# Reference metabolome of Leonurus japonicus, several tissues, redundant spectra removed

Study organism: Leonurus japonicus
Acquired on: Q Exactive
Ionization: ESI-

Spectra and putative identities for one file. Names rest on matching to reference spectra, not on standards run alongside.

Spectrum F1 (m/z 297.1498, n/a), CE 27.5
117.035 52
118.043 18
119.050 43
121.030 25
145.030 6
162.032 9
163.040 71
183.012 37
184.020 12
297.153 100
Unassigned.

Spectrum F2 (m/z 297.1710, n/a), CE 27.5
122.037 8
139.113 9 C9H15O-
203.144 4 C14H19O- (C2H6O4 lost)
221.155 71 C14H21O2- (C2H4O3 lost)
222.158 5
247.134 16 C15H19O3- (CH6O2 lost)
253.181 9 C15H25O3- (CO2 lost)
265.145 95 C15H21O4- (CH4O lost)
266.149 5
297.171 100 C16H25O5- (precursor)
Likely formula C16H26O5 ([M-H]-, ion C16H25O5-).
Ranked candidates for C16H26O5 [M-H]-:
- 0.13 9-(2-methoxy-3,4-dimethyl-5-oxofuran-2-yl)nonanoic acid, COC1(CCCCCCCCC(=O)O)OC(=O)C(C)=C1C (in silico)
- 0.87 something else

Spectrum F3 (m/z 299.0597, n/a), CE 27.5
120.997 100 C3H5O3S-
133.066 49 C9H9O-
177.056 52 C10H9O3-
215.141 3
284.032 3
299.058 3 C13H15O6S- (precursor)
C13H15O6S- fits the precursor and fragments; [M-H]- of C13H16O6S. Structure not assigned.

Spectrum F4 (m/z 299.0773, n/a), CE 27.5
59.014 96 C2H3O2-
71.014 37 C3H3O2-
89.025 39 C3H5O3-
93.035 30 C6H5O-
101.025 19 C4H5O3-
113.025 17 C5H5O3-
137.025 100 C7H5O3-
179.035 47 C9H7O4-
239.056 20 C11H11O6- (C2H4O2 lost)
299.078 81 C13H15O8- (precursor)
Ion formula C13H15O8-; adduct and structure open.

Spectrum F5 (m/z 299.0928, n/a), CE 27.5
134.038 9
135.045 100 C8H7O2-
179.035 69 C9H7O4-
201.092 8 C13H13O2- (C4H2O3 lost)
240.079 8
243.140 7
255.103 15 C16H15O3- (CO2 lost)
284.033 11
284.142 25
299.092 49 C17H15O5- (precursor)
Likely formula C17H16O5 ([M-H]-, ion C17H15O5-).
Ranked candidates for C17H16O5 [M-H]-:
- 0.07 O=C(C=Cc1ccc(O)c(O)c1)OCCc1ccc(O)cc1
- 0.06 O=C(C=Cc1ccc(O)c(O)c1)OCCc1ccccc1O
- 0.87 something else

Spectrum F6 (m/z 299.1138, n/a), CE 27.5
57.035 4 C3H5O-
69.035 12 C4H5O-
71.014 100 C3H3O2-
115.004 30 C4H3O4-
120.997 11
133.066 5 C9H9O-
139.113 14 C9H15O-
177.056 5 C10H9O3-
183.103 97 C10H15O3-
284.033 13
Ion formula C14H19O7-; adduct and structure open.

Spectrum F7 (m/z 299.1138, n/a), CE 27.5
71.014 50 C3H3O2-
115.004 15 C4H3O4-
153.092 2
165.092 4
183.103 100 C10H15O3-
184.106 3
284.032 3
299.114 2 C14H19O7- (precursor)
Likely formula C14H20O7 ([M-H]-, ion C14H19O7-).

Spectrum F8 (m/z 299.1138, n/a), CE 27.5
59.014 100 C2H3O2-
71.014 45 C3H3O2-
85.030 8 C4H5O2-
89.024 56 C3H5O3-
95.014 3 C5H3O2-
101.025 24 C4H5O3-
113.025 19 C5H5O3-
119.035 23 C4H7O4-
119.050 30 C8H7O-
137.024 4
Neutral formula C14H20O7 ([M-H]-); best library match Salidroside, SMILES OCC1OC(OCCc2ccc(O)cc2)C(O)C(O)C1O. No standard was run, so an isomer is possible. (Organooxygen compounds)

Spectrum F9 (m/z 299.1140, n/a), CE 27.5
59.014 100 C2H3O2-
71.014 49 C3H3O2-
85.030 10 C4H5O2-
89.025 55 C3H5O3-
101.025 28 C4H5O3-
113.025 19 C5H5O3-
119.035 24 C4H7O4-
119.050 34 C8H7O-
138.056 4
299.116 5 C14H19O7- (precursor)
Putatively Salidroside (C14H20O7, [M-H]-): OCC1OC(OCCc2ccc(O)cc2)C(O)C(O)C1O Stereochemistry is not determined. Compound class: Organic oxygen compounds > Organooxygen compounds.

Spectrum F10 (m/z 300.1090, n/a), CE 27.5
59.014 3
68.014 3
123.033 6
130.087 3
138.056 100 C7H8NO2-
139.060 3
180.067 5 C9H10NO3-
300.109 14 C13H18NO7- (precursor)
Likely formula C13H19NO7 ([M-H]-, ion C13H18NO7-).
Ranked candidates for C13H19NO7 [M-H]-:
- 0.33 CCC1=C(C)C(=O)N(C2OC(CO)C(O)C(O)C2O)C1=O
- 0.67 something else

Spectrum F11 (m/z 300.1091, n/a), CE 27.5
59.014 3
68.014 3
123.033 6
130.087 4
138.056 100 C7H8NO2-
139.060 3
167.059 2
180.067 6 C9H10NO3-
300.109 14 C13H18NO7- (precursor)
Ion formula C13H18NO7-; adduct and structure open.

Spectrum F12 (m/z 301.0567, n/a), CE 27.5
97.030 3
123.009 5
124.017 20 C6H4O3-•
125.025 59 C6H5O3-
149.996 33
151.004 3
168.007 76 C7H4O5-•
169.014 7 C7H5O5-
283.046 8 C12H11O8- (H2O lost)
301.057 100 C12H13O9- (precursor)
Likely formula C12H14O9 ([M-H]-, ion C12H13O9-).

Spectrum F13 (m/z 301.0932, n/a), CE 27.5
71.014 9 C3H3O2-
115.004 7 C4H3O4-
123.082 17 C8H11O-
141.092 16 C8H13O2-
167.072 5 C9H11O3-
185.082 100 C9H13O4-
186.086 4
301.093 2 C13H17O8- (precursor)
Likely formula C13H18O8 ([M-H]-, ion C13H17O8-).

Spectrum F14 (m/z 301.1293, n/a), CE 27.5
71.014 70 C3H3O2-
115.004 15 C4H3O4-
139.113 3
185.118 100 C10H17O3-
186.122 5
Likely formula C14H22O7 ([M-H]-, ion C14H21O7-).

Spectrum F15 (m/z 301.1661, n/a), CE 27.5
165.129 4 C11H17O-
183.139 100 C11H19O2-
184.142 4
185.118 2
227.129 5 C12H19O4- (C3H6O2 lost)
271.134 3
286.049 3
301.165 8 C15H25O6- (precursor)
Likely formula C15H26O6 ([M-H]-, ion C15H25O6-).

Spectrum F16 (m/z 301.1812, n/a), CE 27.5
253.124 10 C17H17O2- (C2H8O lost)
257.155 3
268.147 25 C18H20O2-•
271.134 100 C17H19O3- (C2H6 lost)
272.138 6
273.186 5 C18H25O2- (CO lost)
283.171 5 C19H23O2- (H2O lost)
286.048 3
286.157 8
301.181 83 C19H25O3- (precursor)
Ion formula C19H25O3-; adduct and structure open.

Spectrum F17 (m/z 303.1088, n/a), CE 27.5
57.034 2
69.103 2
71.014 11 C3H3O2-
97.066 7 C6H9O-
115.004 8 C4H3O4-
123.082 2
125.097 54 C8H13O-
126.101 3
187.098 100 C9H15O4-
188.101 4
Ion formula C13H19O8-; adduct and structure open. Class: Hydroxy acids and derivatives.

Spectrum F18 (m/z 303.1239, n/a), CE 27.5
133.030 47 C8H5O2-
134.038 51 C8H6O2-•
135.045 28 C8H7O2-
137.025 24 C7H5O3-
139.040 8 C7H7O3-
161.025 92 C9H5O3-
178.027 19 C9H6O4-•
179.035 18 C9H7O4-
190.064 16 C11H10O3-•
303.124 100 C17H19O5- (precursor)
Likely formula C17H20O5 ([M-H]-, ion C17H19O5-).

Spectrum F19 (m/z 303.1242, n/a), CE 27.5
119.050 100 C8H7O-
120.054 4
163.040 74 C9H7O3-
164.043 2
303.124 6 C17H19O5- (precursor)
Likely formula C17H20O5 ([M-H]-, ion C17H19O5-).

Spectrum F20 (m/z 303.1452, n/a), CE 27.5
71.014 24 C3H3O2-
115.004 12 C4H3O4-
187.134 100 C10H19O3-
188.137 5
Ion formula C14H23O7-; adduct and structure open.

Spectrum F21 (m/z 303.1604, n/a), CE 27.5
69.077 9
105.035 13 C7H5O-
119.050 12 C8H7O-
133.030 100 C8H5O2-
136.017 9
147.045 15 C9H7O2-
177.019 26 C9H5O4-
192.043 20
288.137 23 C17H20O4-•
303.160 90 C18H23O4- (precursor)
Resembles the [M-H]- spectrum of (4,7,7-trimethyl-3-bicyclo[2.2.1]heptanyl) (E)-3-(4-hydroxy-3-methoxyphenyl)prop-2-enoate (COc1cc(C=CC(=O)OC2CC3CCC2(C)C3(C)C)ccc1O, m/z 329.1758); the precursor differs by -C2H2. Ion C18H23O4-, neutral C18H24O4. Reads as C2H2 fewer. The link is tentative.

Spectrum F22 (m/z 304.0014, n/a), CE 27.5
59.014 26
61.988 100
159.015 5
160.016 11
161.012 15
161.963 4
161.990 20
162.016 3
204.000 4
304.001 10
Unknown.

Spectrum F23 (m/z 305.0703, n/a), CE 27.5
59.014 38 C2H3O2-
79.957 2
96.960 100 HO4S-
225.113 22 C12H17O4- (SO3 lost)
305.070 72 C12H17O7S- (precursor)
Likely formula C12H18O7S ([M-H]-, ion C12H17O7S-).
Ranked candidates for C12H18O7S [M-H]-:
- 0.30 Sulfo jasmonate, O=C(O)CC1CCC(=O)C1CC=CCCOS(=O)(=O)O
- 0.07 CC(C=CCC1C(=O)CCC1CC(=O)O)OS(=O)(=O)O
- 0.63 something else

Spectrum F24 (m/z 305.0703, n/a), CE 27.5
59.014 37 C2H3O2-
79.957 3
96.960 100 HO4S-
225.113 24 C12H17O4- (SO3 lost)
305.070 81 C12H17O7S- (precursor)
Likely formula C12H18O7S ([M-H]-, ion C12H17O7S-).
Ranked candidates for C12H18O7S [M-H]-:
- 0.30 Sulfo jasmonate, O=C(O)CC1CCC(=O)C1CC=CCCOS(=O)(=O)O
- 0.07 CC(C=CCC1C(=O)CCC1CC(=O)O)OS(=O)(=O)O
- 0.63 something else

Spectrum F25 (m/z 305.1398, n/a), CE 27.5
57.034 13 C3H5O-
133.030 28 C8H5O2-
134.038 71 C8H6O2-•
137.025 31 C7H5O3-
139.040 11 C7H7O3-
178.027 26 C9H6O4-•
219.139 11 C14H19O2- (C3H2O3 lost)
261.149 16 C16H21O3- (CO2 lost)
287.166 13
305.139 100 C17H21O5- (precursor)
Likely formula C17H22O5 ([M-H]-, ion C17H21O5-).

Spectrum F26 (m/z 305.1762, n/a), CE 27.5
57.034 33 C3H5O-
97.066 31 C6H9O-
180.079 11 C10H12O3-•
189.092 14 C12H13O2-
195.103 27 C11H15O3-
207.103 19 C12H15O3- (C6H10O lost)
219.139 25 C14H19O2- (C4H6O2 lost)
247.134 16 C15H19O3- (C3H6O lost)
287.166 24 C18H23O3- (H2O lost)
305.176 100 C18H25O4- (precursor)
Likely formula C18H26O4 ([M-H]-, ion C18H25O4-).

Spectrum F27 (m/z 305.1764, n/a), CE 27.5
71.050 34 C4H7O-
95.050 13 C6H7O-
109.066 14 C7H9O-
135.082 8 C9H11O-
165.092 9 C10H13O2-
189.128 12 C13H17O-
205.160 8 C14H21O-
249.150 11 C15H21O3- (C3H4O lost)
287.166 67 C18H23O3- (H2O lost)
305.176 100 C18H25O4- (precursor)
Likely formula C18H26O4 ([M-H]-, ion C18H25O4-).
Ranked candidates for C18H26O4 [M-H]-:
- 0.09 CCC(O)C=CC1C(=O)C=CC1CC=CCCCCC(=O)O
- 0.05 CCC(=O)C=CC1=C(CCCCCCCC(=O)O)C(=O)CC1 (in silico)
- 0.86 something else

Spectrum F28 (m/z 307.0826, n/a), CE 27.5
109.030 3
133.030 4
134.038 3
135.045 100 C8H7O2-
136.049 4
161.024 3
179.035 94 C9H7O4-
180.039 4
289.073 2
307.083 14 C15H15O7- (precursor)
Likely formula C15H16O7 ([M-H]-, ion C15H15O7-).

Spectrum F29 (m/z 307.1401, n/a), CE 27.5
59.014 55 C2H3O2-
71.014 26 C3H3O2-
89.025 20 C3H5O3-
99.082 21 C6H11O-
101.025 16 C4H5O3-
113.025 8 C5H5O3-
119.035 9 C4H7O4-
135.046 8 C8H7O2-
145.087 68 C7H13O3-
307.140 100 C13H23O8- (precursor)
Ion formula C13H23O8-; adduct and structure open. Class: Fatty Acyls.

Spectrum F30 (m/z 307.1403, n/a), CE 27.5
59.014 56 C2H3O2-
71.014 26 C3H3O2-
89.025 21 C3H5O3-
99.082 25 C6H11O-
101.025 19 C4H5O3-
113.025 10 C5H5O3-
135.045 16 C8H7O2-
145.087 74 C7H13O3-
179.035 17
307.140 100 C13H23O8- (precursor)
Likely formula C13H24O8 ([M-H]-, ion C13H23O8-). Class: Fatty Acyls.

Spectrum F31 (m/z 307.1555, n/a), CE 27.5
109.029 12 C6H5O2-
123.009 9
137.025 94 C7H5O3-
137.996 9
153.019 9 C7H5O4-
155.035 26 C7H7O4-
181.014 41 C8H5O5-
196.038 63 C9H8O5-•
292.132 24 C16H20O5-•
307.155 100 C17H23O5- (precursor)
Likely formula C17H24O5 ([M-H]-, ion C17H23O5-).
Ranked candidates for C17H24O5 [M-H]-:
- 0.12 CCCCCC=CCOc1c(OC)cc(C(=O)O)cc1OC (in silico)
- 0.88 something else

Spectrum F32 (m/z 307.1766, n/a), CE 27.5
59.014 94 C2H3O2-
71.014 100 C3H3O2-
73.030 36 C3H5O2-
83.014 16 C4H3O2-
85.030 44 C4H5O2-
89.025 30 C3H5O3-
101.025 87 C4H5O3-
113.025 43 C5H5O3-
161.046 34 C6H9O5-
307.177 23 C14H27O7- (precursor)
Likely formula C14H28O7 ([M-H]-, ion C14H27O7-). Class: Fatty Acyls.

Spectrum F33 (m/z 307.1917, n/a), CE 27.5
71.050 6 C4H7O-
109.066 15 C7H9O-
111.045 7 C6H7O2-
127.077 4 C7H11O2-
145.066 3
195.139 4 C12H19O2-
245.191 6 C17H25O- (CH2O3 lost)
289.181 100 C18H25O3- (H2O lost)
290.184 7
307.192 12 C18H27O4- (precursor)
Ion formula C18H27O4-; adduct and structure open.

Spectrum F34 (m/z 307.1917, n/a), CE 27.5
69.088 21
125.098 20 C8H13O-
137.098 13 C9H13O-
163.113 20 C11H15O-
185.119 22 C10H17O3-
191.145 26 C13H19O-
209.119 34 C12H17O3- (C6H10O lost)
245.191 40 C17H25O- (CH2O3 lost)
289.181 100 C18H25O3- (H2O lost)
307.192 65 C18H27O4- (precursor)
Ion formula C18H27O4-; adduct and structure open.

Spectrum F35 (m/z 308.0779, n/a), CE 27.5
71.014 26 C3H3O2-
114.020 30 C4H4NO3-
115.004 32 C4H3O4-
132.030 14 C4H6NO4-
134.037 100 C8H6O2-•
143.046 14
149.061 52 C9H9O2-
192.067 24 C10H10NO3-
193.051 69 C10H9O4-
308.078 69 C14H14NO7- (precursor)
Likely formula C14H15NO7 ([M-H]-, ion C14H14NO7-). Class: Carboxylic acids and derivatives.
Ranked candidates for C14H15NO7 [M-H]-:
- 0.13 COc1ccc(C=CC(=O)NC(CC(=O)O)C(=O)O)c(O)c1 (in silico)
- 0.05 Feruloylaspartic acid, COc1cc(C=CC(=O)NC(CC(=O)O)C(=O)O)ccc1O
- 0.82 something else

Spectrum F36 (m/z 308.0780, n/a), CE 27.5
71.014 5 C3H3O2-
88.040 28 C3H6NO2-
114.020 5 C4H4NO3-
115.004 12 C4H3O4-
132.030 100 C4H6NO4-
133.034 2
134.037 15
149.061 6 C9H9O2-
193.051 5 C10H9O4-
308.078 9 C14H14NO7- (precursor)
Likely formula C14H15NO7 ([M-H]-, ion C14H14NO7-). Class: Carboxylic acids and derivatives.
Ranked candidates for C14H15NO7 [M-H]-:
- 0.34 Feruloylaspartic acid, COc1cc(C=CC(=O)NC(CC(=O)O)C(=O)O)ccc1O
- 0.66 something else

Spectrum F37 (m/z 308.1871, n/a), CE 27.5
114.093 8 C6H12NO-
116.072 100 C5H10NO2-
117.075 2
308.187 30 C17H26NO4- (precursor)
Likely formula C17H27NO4 ([M-H]-, ion C17H26NO4-). Class: Carboxylic acids and derivatives.
Ranked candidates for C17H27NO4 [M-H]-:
- 0.16 CCC=CCC1C(=O)CCC1CC(=O)NC(C(=O)O)C(C)C (in silico)
- 0.84 something else

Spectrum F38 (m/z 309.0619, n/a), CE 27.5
71.014 24 C3H3O2-
95.014 12
115.004 17 C4H3O4-
117.035 9 C8H5O-
133.014 28 C4H5O5-
134.038 91 C8H6O2-•
139.004 11
193.051 100 C10H9O4-
280.094 27
295.117 26
C14H14O8, [M-H]-: feruloyl malate or an isomer (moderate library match). COc1cc(C=CC(=O)OC(CC(=O)O)C(=O)O)ccc1O. Belongs to Phenylpropanoids and polyketides / Cinnamic acids and derivatives.
